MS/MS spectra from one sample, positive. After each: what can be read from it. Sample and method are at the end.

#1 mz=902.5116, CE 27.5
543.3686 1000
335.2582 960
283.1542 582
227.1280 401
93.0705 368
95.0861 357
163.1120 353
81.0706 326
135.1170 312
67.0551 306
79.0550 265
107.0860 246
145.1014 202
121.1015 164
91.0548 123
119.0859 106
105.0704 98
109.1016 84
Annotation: C45H76NO17+; most likely C45H72O17 as [M+NH4]+. No structure assigned. (p = 0.94).
Annotated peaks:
  543.3686: C33H51O6+
  335.2582: C21H35O3+
  283.1542: C15H23O5+
  227.1280: C12H19O4+
  163.1120: C11H15O+
  145.1014: C11H13+
  135.1170: C10H15+
  121.1015: C9H13+
  119.0859: C9H11+
  109.1016: C8H13+
  107.0860: C8H11+
  105.0704: C8H9+
  95.0861: C7H11+
  93.0705: C7H9+
  91.0548: C7H7+
  81.0706: C6H9+
  79.0550: C6H7+
  67.0551: C5H7+

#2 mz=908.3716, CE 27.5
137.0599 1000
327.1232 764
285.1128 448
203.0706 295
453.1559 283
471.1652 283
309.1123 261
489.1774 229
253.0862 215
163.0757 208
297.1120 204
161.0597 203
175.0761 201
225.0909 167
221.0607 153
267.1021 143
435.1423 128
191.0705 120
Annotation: No annotation.

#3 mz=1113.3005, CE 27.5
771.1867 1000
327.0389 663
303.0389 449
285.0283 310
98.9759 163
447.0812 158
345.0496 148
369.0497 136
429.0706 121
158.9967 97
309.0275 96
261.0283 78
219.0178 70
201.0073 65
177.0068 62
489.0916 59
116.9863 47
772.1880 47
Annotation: No annotation.

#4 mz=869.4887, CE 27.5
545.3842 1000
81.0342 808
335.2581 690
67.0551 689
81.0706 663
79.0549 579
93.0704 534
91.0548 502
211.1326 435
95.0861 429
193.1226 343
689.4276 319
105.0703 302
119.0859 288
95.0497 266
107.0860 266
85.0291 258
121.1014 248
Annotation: The ion is C45H73O16+. (p = 0.95).
Annotated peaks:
  689.4276: C39H61O10+ loss of C6H12O6
  545.3842: C33H53O6+
  335.2581: C21H35O3+
  211.1326: C12H19O3+
  193.1226: C12H17O2+
  121.1014: C9H13+
  119.0859: C9H11+
  107.0860: C8H11+
  105.0703: C8H9+
  95.0861: C7H11+
  95.0497: C6H7O+
  93.0704: C7H9+
  91.0548: C7H7+
  85.0291: C4H5O2+
  81.0706: C6H9+
  81.0342: C5H5O+
  79.0549: C6H7+
  67.0551: C5H7+

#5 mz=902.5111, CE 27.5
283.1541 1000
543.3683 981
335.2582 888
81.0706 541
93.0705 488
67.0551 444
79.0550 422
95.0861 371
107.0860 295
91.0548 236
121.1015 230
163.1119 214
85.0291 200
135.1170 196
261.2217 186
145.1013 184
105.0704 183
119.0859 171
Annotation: C45H76NO17+; most likely C45H72O17 as [M+NH4]+. No structure assigned. (p = 0.94).
Annotated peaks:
  543.3683: C33H51O6+
  335.2582: C21H35O3+
  283.1541: C15H23O5+
  261.2217: C18H29O+
  163.1119: C11H15O+
  145.1013: C11H13+
  135.1170: C10H15+
  121.1015: C9H13+
  119.0859: C9H11+
  107.0860: C8H11+
  105.0704: C8H9+
  95.0861: C7H11+
  93.0705: C7H9+
  91.0548: C7H7+
  85.0291: C4H5O2+
  81.0706: C6H9+
  79.0550: C6H7+
  67.0551: C5H7+

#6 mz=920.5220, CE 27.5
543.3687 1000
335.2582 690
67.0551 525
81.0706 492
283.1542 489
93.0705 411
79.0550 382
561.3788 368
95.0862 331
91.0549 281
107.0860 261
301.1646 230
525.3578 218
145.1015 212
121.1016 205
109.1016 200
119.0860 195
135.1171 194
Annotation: C45H78NO18+; most likely C45H74O18 as [M+NH4]+. No structure assigned. (p = 0.95).
Annotated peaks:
  561.3788: C33H53O7+
  543.3687: C33H51O6+
  335.2582: C21H35O3+
  301.1646: C15H25O6+
  283.1542: C15H23O5+
  145.1015: C11H13+
  135.1171: C10H15+
  121.1016: C9H13+
  119.0860: C9H11+
  109.1016: C8H13+
  107.0860: C8H11+
  95.0862: C7H11+
  93.0705: C7H9+
  91.0549: C7H7+
  81.0706: C6H9+
  79.0550: C6H7+
  67.0551: C5H7+

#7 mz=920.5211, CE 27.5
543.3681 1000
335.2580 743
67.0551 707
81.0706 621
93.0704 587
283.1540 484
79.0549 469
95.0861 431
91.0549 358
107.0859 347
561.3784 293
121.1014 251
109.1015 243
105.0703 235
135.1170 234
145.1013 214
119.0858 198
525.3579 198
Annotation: C45H78NO18+; most likely C45H74O18 as [M+NH4]+. No structure assigned. (p = 0.95).
Annotated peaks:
  561.3784: C33H53O7+
  543.3681: C33H51O6+
  335.2580: C21H35O3+
  283.1540: C15H23O5+
  145.1013: C11H13+
  135.1170: C10H15+
  121.1014: C9H13+
  119.0858: C9H11+
  109.1015: C8H13+
  107.0859: C8H11+
  105.0703: C8H9+
  95.0861: C7H11+
  93.0704: C7H9+
  91.0549: C7H7+
  81.0706: C6H9+
  79.0549: C6H7+
  67.0551: C5H7+

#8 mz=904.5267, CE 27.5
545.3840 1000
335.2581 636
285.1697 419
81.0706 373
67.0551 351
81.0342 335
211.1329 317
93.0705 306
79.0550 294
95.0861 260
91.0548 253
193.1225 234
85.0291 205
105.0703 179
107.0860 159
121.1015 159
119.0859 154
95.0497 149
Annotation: C45H78NO17+; most likely C45H74O17 as [M+NH4]+. No structure assigned. (p = 0.97).
Annotated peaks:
  545.3840: C33H53O6+
  335.2581: C21H35O3+
  285.1697: C15H25O5+
  211.1329: C12H19O3+
  193.1225: C12H17O2+
  121.1015: C9H13+
  119.0859: C9H11+
  107.0860: C8H11+
  105.0703: C8H9+
  95.0861: C7H11+
  95.0497: C6H7O+
  93.0705: C7H9+
  91.0548: C7H7+
  85.0291: C4H5O2+
  81.0706: C6H9+
  81.0342: C5H5O+
  79.0550: C6H7+
  67.0551: C5H7+

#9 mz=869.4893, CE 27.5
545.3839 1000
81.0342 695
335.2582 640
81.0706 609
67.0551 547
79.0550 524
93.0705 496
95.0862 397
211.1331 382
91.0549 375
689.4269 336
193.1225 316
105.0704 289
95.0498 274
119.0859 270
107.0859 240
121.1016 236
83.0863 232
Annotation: The ion is C45H73O16+. (p = 0.95).
Annotated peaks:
  689.4269: C39H61O10+ loss of C6H12O6
  545.3839: C33H53O6+
  335.2582: C21H35O3+
  211.1331: C12H19O3+
  193.1225: C12H17O2+
  121.1016: C9H13+
  119.0859: C9H11+
  107.0859: C8H11+
  105.0704: C8H9+
  95.0862: C7H11+
  95.0498: C6H7O+
  93.0705: C7H9+
  91.0549: C7H7+
  83.0863: C6H11+
  81.0706: C6H9+
  81.0342: C5H5O+
  79.0550: C6H7+
  67.0551: C5H7+

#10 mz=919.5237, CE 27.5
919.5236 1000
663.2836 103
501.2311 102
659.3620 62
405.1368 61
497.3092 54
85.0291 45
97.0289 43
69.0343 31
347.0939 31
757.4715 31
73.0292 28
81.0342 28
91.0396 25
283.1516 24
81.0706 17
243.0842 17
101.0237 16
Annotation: C44H80NaO18+; most likely C44H80O18 as [M+Na]+. No structure assigned. (p = 0.93).
Annotated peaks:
  919.5236: C44H80NaO18+ precursor
  757.4715: C38H70NaO13+ loss of C6H10O5
  663.2836: C28H48NaO16+
  659.3620: C31H56NaO13+
  501.2311: C22H38NaO11+
  497.3092: C25H46NaO8+
  405.1368: C15H26NaO11+
  283.1516: C13H24NaO5+
  243.0842: C9H16NaO6+
  101.0237: C4H5O3+
  97.0289: C5H5O2+
  91.0396: C3H7O3+
  85.0291: C4H5O2+
  81.0706: C6H9+
  81.0342: C5H5O+
  73.0292: C3H5O2+
  69.0343: C4H5O+

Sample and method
Organism listed for the study: Forsythia viridissima
Mass spectrometer: Q Exactive
Study: Reference metabolome of Forsythia viridissima, several tissues, redundant spectra removed
